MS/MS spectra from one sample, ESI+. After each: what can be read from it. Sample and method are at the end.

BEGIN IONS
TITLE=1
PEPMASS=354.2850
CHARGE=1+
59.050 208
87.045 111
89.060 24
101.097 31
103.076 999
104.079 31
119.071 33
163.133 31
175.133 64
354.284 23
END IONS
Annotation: Ion C17H40NO6+, likely [M+NH4]+ of C17H36O6; structure open. Class: Organooxygen compounds. Elutes at 0.0 min.
Candidates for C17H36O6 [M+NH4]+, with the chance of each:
CCCCOCCOCCOCOCCOCCOCCCC 42%
not listed 58%
Annotated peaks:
354.284 = C17H40NO6+ (precursor)
175.133 = C9H19O3+ (C8H21NO3 lost)
103.076 = C5H11O2+
87.045 = C4H7O2+
59.050 = C3H7O+

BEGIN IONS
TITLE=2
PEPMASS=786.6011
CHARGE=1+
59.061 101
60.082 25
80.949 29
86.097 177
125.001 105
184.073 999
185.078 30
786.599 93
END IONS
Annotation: Level 3: PC 36:2 | C44H84NO8P | [M+H]+. Sum composition; the individual chains are not resolved. Elutes at 0.1 min.
Annotated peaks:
786.599 = C44H85NO8P+ (precursor)
184.073 = C5H15NO4P+
125.001 = C2H6O4P+
86.097 = C5H12N+

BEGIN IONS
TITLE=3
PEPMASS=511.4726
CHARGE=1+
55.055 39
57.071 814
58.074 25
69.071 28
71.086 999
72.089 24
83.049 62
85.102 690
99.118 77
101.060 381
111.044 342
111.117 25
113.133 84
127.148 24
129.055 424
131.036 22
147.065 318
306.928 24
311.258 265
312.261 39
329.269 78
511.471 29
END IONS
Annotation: The ion is C32H63O4+. Class: Fatty Acyls. Elutes at 0.2 min.
Annotated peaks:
511.471 = C32H63O4+ (precursor)
329.269 = C19H37O4+ (C13H26 lost)
311.258 = C19H35O3+
147.065 = C6H11O4+
129.055 = C6H9O3+
113.133 = C8H17+
111.044 = C6H7O2+
101.060 = C5H9O2+
99.118 = C7H15+
85.102 = C6H13+
83.049 = C5H7O+
71.086 = C5H11+
57.071 = C4H9+

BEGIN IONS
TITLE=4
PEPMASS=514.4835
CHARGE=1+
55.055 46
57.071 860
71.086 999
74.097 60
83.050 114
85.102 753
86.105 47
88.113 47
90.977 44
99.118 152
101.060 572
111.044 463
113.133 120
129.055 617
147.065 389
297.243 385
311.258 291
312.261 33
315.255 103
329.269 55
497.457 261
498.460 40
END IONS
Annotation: The ion is C31H64NO4+. Class: Fatty Acyls. Elutes at 0.2 min.
Annotated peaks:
497.457 = C31H61O4+ (NH3 lost)
329.269 = C19H37O4+ (C12H27N lost)
315.255 = C18H35O4+ (C13H29N lost)
147.065 = C6H11O4+
129.055 = C6H9O3+
113.133 = C8H17+
111.044 = C6H7O2+
101.060 = C5H9O2+
99.118 = C7H15+
85.102 = C6H13+
83.050 = C5H7O+
71.086 = C5H11+
57.071 = C4H9+
55.055 = C4H7+

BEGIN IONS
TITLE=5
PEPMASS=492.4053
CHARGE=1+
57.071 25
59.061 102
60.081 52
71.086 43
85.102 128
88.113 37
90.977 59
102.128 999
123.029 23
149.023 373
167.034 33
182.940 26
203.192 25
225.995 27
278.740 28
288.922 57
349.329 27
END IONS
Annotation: The ion is C30H54NO4+. Class: Benzene and substituted derivatives. Elutes at 0.3 min.
Annotated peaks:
149.023 = C8H5O3+
85.102 = C6H13+
71.086 = C5H11+

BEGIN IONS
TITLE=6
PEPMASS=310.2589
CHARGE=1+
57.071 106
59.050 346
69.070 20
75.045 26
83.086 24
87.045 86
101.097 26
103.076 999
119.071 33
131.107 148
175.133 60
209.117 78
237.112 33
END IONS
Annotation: Ion C15H36NO5+, likely [M+NH4]+ of C15H32O5; structure open. Class: Organooxygen compounds. Elutes at 0.3 min.
Candidates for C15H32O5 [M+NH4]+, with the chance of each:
CCCCOCCOCCOCOCCOCCCC (in silico) 19%
not listed 81%
Annotated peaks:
131.107 = C7H15O2+ (C8H21NO3 lost)
103.076 = C5H11O2+
87.045 = C4H7O2+
59.050 = C3H7O+
57.071 = C4H9+

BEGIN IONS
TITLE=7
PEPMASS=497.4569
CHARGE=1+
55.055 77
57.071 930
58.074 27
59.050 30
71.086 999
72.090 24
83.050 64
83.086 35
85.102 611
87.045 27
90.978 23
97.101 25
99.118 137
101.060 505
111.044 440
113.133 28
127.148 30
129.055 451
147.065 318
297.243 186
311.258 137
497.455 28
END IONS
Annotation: The ion is C31H61O4+. Class: Fatty Acyls. Elutes at 0.3 min.
Annotated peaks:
497.455 = C31H61O4+ (precursor)
311.258 = C19H35O3+ (C12H26O lost)
297.243 = C18H33O3+
147.065 = C6H11O4+
129.055 = C6H9O3+
111.044 = C6H7O2+
101.060 = C5H9O2+
99.118 = C7H15+
85.102 = C6H13+
83.050 = C5H7O+
71.086 = C5H11+
57.071 = C4H9+
55.055 = C4H7+

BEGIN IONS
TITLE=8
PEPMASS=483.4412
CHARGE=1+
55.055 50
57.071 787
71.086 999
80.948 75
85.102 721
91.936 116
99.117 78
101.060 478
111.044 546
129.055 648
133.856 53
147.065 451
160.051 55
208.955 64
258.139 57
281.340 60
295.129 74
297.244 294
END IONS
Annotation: Ion C30H59O4+, likely [M+H]+ of C30H58O4; structure open. Class: Fatty Acyls. Elutes at 0.4 min.
Candidates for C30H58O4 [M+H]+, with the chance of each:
bis(10-methylundecyl) hexanedioate, CC(C)CCCCCCCCCOC(=O)CCCCC(=O)OCCCCCCCCCC(C)C 24%
didodecyl hexanedioate, CCCCCCCCCCCCOC(=O)CCCCC(=O)OCCCCCCCCCCCC 9%
bis(2-ethyldecyl) hexanedioate, CCCCCCCCC(CC)COC(=O)CCCCC(=O)OCC(CC)CCCCCCCC 5%
bis(2-butyloctyl) hexanedioate, CCCCCCC(CCCC)COC(=O)CCCCC(=O)OCC(CCCC)CCCCCC 4%
not listed 58%
Annotated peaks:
297.244 = C18H33O3+ (C12H26O lost)
147.065 = C6H11O4+
129.055 = C6H9O3+
111.044 = C6H7O2+
101.060 = C5H9O2+
99.117 = C7H15+
85.102 = C6H13+
71.086 = C5H11+
57.071 = C4H9+
55.055 = C4H7+

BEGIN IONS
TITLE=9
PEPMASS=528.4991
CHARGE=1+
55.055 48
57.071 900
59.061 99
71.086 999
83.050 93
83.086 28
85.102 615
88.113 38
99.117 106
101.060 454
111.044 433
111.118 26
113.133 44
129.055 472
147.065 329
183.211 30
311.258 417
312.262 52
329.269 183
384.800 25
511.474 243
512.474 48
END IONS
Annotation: Ion C32H66NO4+, likely [M+NH4]+ of C32H62O4; structure open. Class: Fatty Acyls. Elutes at 0.5 min.
Candidates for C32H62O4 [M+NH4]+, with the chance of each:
bis(11-methyldodecyl) hexanedioate, CC(C)CCCCCCCCCCOC(=O)CCCCC(=O)OCCCCCCCCCCC(C)C 23%
ditridecyl hexanedioate, CCCCCCCCCCCCCOC(=O)CCCCC(=O)OCCCCCCCCCCCCC 6%
bis(3-butylnonyl) hexanedioate, CCCCCCC(CCCC)CCOC(=O)CCCCC(=O)OCCC(CCCC)CCCCCC 5%
not listed 66%
Annotated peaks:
511.474 = C32H63O4+ (NH3 lost)
329.269 = C19H37O4+ (C13H29N lost)
147.065 = C6H11O4+
129.055 = C6H9O3+
113.133 = C8H17+
111.044 = C6H7O2+
101.060 = C5H9O2+
99.117 = C7H15+
85.102 = C6H13+
83.050 = C5H7O+
71.086 = C5H11+
57.071 = C4H9+
55.055 = C4H7+

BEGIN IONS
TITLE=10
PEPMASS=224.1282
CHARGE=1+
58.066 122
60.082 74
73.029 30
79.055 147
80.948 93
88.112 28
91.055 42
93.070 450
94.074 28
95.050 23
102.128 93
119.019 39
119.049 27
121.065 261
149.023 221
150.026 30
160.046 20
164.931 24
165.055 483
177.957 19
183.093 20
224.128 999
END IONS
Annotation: The ion is C12H18NO3+. Elutes at 0.6 min.
Candidates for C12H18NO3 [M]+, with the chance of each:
tyrosine betaine, C[N+](C)(C)C(Cc1ccc(O)cc1)C(=O)O 10%
C[N+](C)(C)CC(OC(=O)O)c1ccccc1 (in silico) 5%
not listed 85%
Annotated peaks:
224.128 = C12H18NO3+ (precursor)
165.055 = C9H9O3+ (C3H9N lost)
121.065 = C8H9O+ (C4H9NO2 lost)
119.049 = C8H7O+ (C4H11NO2 lost)
95.050 = C6H7O+ (C6H11NO2 lost)
93.070 = C7H9+ (C5H9NO3 lost)
91.055 = C7H7+ (C5H11NO3 lost)
88.112 = C5H14N+ (C7H4O3 lost)
79.055 = C6H7+ (C6H11NO3 lost)
73.029 = C3H5O2+ (C9H13NO lost)
60.082 = C3H10N+ (C9H8O3 lost)
58.066 = C3H8N+ (C9H10O3 lost)

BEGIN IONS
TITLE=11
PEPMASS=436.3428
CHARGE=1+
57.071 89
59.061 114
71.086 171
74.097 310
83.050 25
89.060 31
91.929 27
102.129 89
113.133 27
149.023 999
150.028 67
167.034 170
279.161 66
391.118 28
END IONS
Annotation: The ion is C26H46NO4+. Class: Benzene and substituted derivatives. Elutes at 0.6 min.
Annotated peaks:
279.161 = C16H23O4+ (C10H23N lost)
167.034 = C8H7O4+
149.023 = C8H5O3+
71.086 = C5H11+
57.071 = C4H9+

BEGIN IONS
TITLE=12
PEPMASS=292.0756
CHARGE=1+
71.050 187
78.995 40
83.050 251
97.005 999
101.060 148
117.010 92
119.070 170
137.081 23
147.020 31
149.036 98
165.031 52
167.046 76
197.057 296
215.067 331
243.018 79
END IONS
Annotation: Unknown. Elutes at 0.6 min.

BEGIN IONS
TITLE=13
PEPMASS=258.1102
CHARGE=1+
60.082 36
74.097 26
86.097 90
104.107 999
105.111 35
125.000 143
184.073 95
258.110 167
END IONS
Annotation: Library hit: Glycero-3-phosphocholine; C8H21NO6P; [M]+; [N+](C)(C)(C)CCOP(=O)(O)OCC(O)CO. Compound class: Lipids and lipid-like molecules > Glycerophospholipids. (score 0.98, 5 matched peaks). Elutes at 0.7 min.
Annotated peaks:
258.110 = C8H21NO6P+ (precursor)
184.073 = C5H15NO4P+ (C3H6O2 lost)
125.000 = C2H6O4P+ (C6H15NO2 lost)
104.107 = C5H14NO+ (C3H7O5P lost)
86.097 = C5H12N+ (C3H9O6P lost)
60.082 = C3H10N+ (C5H11O6P lost)

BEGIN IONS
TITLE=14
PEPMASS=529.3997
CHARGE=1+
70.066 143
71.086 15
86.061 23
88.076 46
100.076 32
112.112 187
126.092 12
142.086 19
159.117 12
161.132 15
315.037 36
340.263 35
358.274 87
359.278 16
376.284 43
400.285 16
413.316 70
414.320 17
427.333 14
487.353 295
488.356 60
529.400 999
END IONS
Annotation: [M]+, C32H53N2O4, C=CC[N+]1(C2CC3C4CCC5CC(O)C(N6CCOCC6)CC5(C)C4CCC3(C)C2OC(C)=O)CCCC1, Rocuronium [level 2]. Compound class: Lipids and lipid-like molecules > Steroids and steroid derivatives. Elutes at 0.7 min.
Annotated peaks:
529.400 = C32H53N2O4+ (precursor)
487.353 = C29H47N2O4+ (C3H6 lost)
427.333 = C27H43N2O2+ (C5H10O2 lost)
413.316 = C26H41N2O2+ (C6H12O2 lost)
400.285 = C25H38NO3+ (C7H15NO lost)
376.284 = C23H38NO3+ (C9H15NO lost)
358.274 = C23H36NO2+ (C9H17NO2 lost)
340.263 = C23H34NO+ (C9H19NO3 lost)
159.117 = C12H15+
142.086 = C7H12NO2+
126.092 = C7H12NO+
112.112 = C7H14N+
100.076 = C5H10NO+ methylene-morpholinium
88.076 = C4H10NO+ (*N1CCOCC1)
86.061 = C4H8NO+ (*N1CCOCC1)
70.066 = C4H8N+ pyrrolinium (proline/pyrrolidine immonium)

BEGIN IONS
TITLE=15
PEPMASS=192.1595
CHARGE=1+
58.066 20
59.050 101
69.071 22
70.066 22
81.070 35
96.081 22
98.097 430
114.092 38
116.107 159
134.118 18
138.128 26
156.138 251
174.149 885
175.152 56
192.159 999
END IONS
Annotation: Neutral formula C9H21NO3 ([M+H]+); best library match Triisopropanolamine, SMILES N(CC(C)O)(CC(C)O)CC(C)O. A positional isomer or stereoisomer could give the same spectrum. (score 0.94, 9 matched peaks). Elutes at 0.7 min.
Annotated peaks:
192.159 = C9H22NO3+ (precursor)
174.149 = C9H20NO2+ (H2O lost)
156.138 = C9H18NO+ (2 H2O lost)
138.128 = C9H16N+ (3 H2O lost)
116.107 = C6H14NO+ (C3H8O2 lost)
114.092 = C6H12NO+ (C3H10O2 lost)
98.097 = C6H12N+ (C3H10O3 lost)
96.081 = C6H10N+ (C3H12O3 lost)
81.070 = C6H9+ (C3H13NO3 lost)
59.050 = C3H7O+ (C6H15NO2 lost)

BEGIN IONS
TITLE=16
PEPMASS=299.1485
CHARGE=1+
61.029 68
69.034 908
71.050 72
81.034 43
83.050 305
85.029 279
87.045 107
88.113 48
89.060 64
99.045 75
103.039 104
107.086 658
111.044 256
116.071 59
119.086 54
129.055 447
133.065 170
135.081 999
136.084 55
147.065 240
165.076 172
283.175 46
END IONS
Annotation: Ion C15H23O6+, likely [M+H]+ of C15H22O6; structure open. Elutes at 0.7 min.
Candidates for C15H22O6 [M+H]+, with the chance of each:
Cc1ccc(C2OCC(O)C(C(O)C(O)CO)O2)cc1C 14%
Cc1ccc(C2OC(CO)C(O)C(C(O)CO)O2)cc1C 11%
Cc1ccc(C2OCC(O)C(C(O)C(O)CO)O2)c(C)c1 5%
not listed 70%
Annotated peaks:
165.076 = C6H13O5+ (C9H10O lost)
147.065 = C6H11O4+ (C9H12O2 lost)
135.081 = C9H11O+ (C6H12O5 lost)
133.065 = C9H9O+ (C6H14O5 lost)
129.055 = C6H9O3+ (C9H14O3 lost)
119.086 = C9H11+ (C6H12O6 lost)
111.044 = C6H7O2+ (C9H16O4 lost)
107.086 = C8H11+ (C7H12O6 lost)
103.039 = C4H7O3+ (C11H16O3 lost)
99.045 = C5H7O2+
89.060 = C4H9O2+
87.045 = C4H7O2+
85.029 = C4H5O2+
83.050 = C5H7O+
81.034 = C5H5O+
71.050 = C4H7O+
69.034 = C4H5O+
61.029 = C2H5O2+

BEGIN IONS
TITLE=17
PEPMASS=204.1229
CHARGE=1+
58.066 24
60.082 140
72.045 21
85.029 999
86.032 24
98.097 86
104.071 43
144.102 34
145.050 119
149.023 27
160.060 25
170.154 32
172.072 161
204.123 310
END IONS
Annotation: Tentative: Acetylcarnitine (C9H18NO4, [M]+), O=C(O)CC(C[N+](C)(C)C)OC(C)=O, or a close isomer. Lipid shorthand: CAR 2:0. Compound class: Lipids and lipid-like molecules > Fatty Acyls. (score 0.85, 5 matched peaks). Elutes at 0.7 min.
Annotated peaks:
204.123 = C9H18NO4+ (precursor)
145.050 = C6H9O4+ (C3H9N lost)
144.102 = C7H14NO2+ (C2H4O2 lost)
85.029 = C4H5O2+ (C5H13NO2 lost)
60.082 = C3H10N+ (C6H8O4 lost)

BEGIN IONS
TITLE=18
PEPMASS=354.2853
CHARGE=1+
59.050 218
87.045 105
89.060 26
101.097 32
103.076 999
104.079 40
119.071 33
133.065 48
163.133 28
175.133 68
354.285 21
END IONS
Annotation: Ion C17H40NO6+, likely [M+NH4]+ of C17H36O6; structure open. Class: Organooxygen compounds. Elutes at 0.8 min.
Candidates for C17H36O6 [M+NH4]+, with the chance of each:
CCCCOCCOCCOCOCCOCCOCCCC 42%
not listed 58%
Annotated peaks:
354.285 = C17H40NO6+ (precursor)
175.133 = C9H19O3+ (C8H21NO3 lost)
133.065 = C9H9O+
103.076 = C5H11O2+
87.045 = C4H7O2+
59.050 = C3H7O+

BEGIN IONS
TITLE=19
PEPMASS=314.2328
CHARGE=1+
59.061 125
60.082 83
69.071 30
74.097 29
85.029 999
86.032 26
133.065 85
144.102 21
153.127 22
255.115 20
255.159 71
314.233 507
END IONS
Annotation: [M+H]+ of CAR 10:1, C17H31NO4 (rule-based lipid annotation). The chain is known only by its carbons and double bonds. Elutes at 0.8 min.
Annotated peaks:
314.233 = C17H32NO4+ (precursor)
255.159 = C14H23O4+ (C3H9N lost)
133.065 = C9H9O+ (C8H23NO3 lost)
85.029 = C4H5O2+
60.082 = C3H10N+

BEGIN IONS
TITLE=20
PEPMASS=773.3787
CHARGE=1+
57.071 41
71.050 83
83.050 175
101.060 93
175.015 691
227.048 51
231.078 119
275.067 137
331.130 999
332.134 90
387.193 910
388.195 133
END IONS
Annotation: No confident match or formula. Elutes at 0.9 min.

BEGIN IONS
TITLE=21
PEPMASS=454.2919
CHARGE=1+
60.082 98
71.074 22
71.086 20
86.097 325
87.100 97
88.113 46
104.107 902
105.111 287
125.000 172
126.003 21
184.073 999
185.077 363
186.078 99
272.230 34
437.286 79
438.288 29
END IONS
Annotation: [M+H]+ of LPC 13:0, C21H44NO7P (rule-based lipid annotation). The spectrum gives chain length, not branching or attachment site. Elutes at 0.9 min.
Annotated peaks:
184.073 = C5H15NO4P+
125.000 = C2H6O4P+
104.107 = C5H14NO+
88.113 = C5H14N+
86.097 = C5H12N+
60.082 = C3H10N+

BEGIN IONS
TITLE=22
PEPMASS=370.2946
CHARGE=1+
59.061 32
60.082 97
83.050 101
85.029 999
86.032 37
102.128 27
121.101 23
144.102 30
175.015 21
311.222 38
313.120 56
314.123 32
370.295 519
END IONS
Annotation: acylcarnitine; CAR 14:1; C21H39NO4; [M+H]+. The chain is known only by its carbons and double bonds. Elutes at 0.9 min.
Annotated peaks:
370.295 = C21H40NO4+ (precursor)
85.029 = C4H5O2+
83.050 = C5H7O+
60.082 = C3H10N+

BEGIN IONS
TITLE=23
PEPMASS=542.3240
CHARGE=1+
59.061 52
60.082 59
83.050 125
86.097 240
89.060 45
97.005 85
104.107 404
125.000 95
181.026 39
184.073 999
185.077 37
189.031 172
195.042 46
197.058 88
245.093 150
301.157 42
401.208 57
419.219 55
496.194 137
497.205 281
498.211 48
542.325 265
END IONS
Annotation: Level 3: LPC 20:5 | C28H48NO7P | [M+H]+. Elutes at 1.0 min.
Annotated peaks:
542.325 = C28H49NO7P+ (precursor)
419.219 = C20H36O7P+ (C8H13N lost)
401.208 = C20H34O6P+ (C8H15NO lost)
301.157 = C15H26O4P+
245.093 = C11H18O4P+
197.058 = C6H14O5P+
195.042 = C6H12O5P+
189.031 = C7H10O4P+
184.073 = C5H15NO4P+
125.000 = C2H6O4P+
104.107 = C5H14NO+
97.005 = CH6O3P+
86.097 = C5H12N+
83.050 = C5H7O+
60.082 = C3H10N+

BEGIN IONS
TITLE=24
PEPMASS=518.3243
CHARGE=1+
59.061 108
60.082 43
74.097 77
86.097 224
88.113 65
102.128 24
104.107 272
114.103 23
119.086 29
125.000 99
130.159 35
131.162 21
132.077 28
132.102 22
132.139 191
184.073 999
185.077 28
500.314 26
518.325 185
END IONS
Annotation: Fragments are those of a lysophosphatidylcholine. Mass fits LPC 18:3, C26H48NO7P, as [M+H]+. Elutes at 1.0 min.
Annotated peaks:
518.325 = C26H49NO7P+ (precursor)
184.073 = C5H15NO4P+
132.139 = C7H18NO+
125.000 = C2H6O4P+
104.107 = C5H14NO+
88.113 = C5H14N+
86.097 = C5H12N+
74.097 = C4H12N+
60.082 = C3H10N+

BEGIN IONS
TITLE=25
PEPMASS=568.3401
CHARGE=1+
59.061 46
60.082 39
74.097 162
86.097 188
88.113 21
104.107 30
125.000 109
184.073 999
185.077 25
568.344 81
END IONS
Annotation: Lipid: LPC 22:6 (C30H50NO7P, [M+H]+). Double-bond position and branching are not determined. Elutes at 1.0 min.
Annotated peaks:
568.344 = C30H51NO7P+ (precursor)
184.073 = C5H15NO4P+
125.000 = C2H6O4P+
86.097 = C5H12N+
74.097 = C4H12N+

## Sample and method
Organism: Homo sapiens
Sample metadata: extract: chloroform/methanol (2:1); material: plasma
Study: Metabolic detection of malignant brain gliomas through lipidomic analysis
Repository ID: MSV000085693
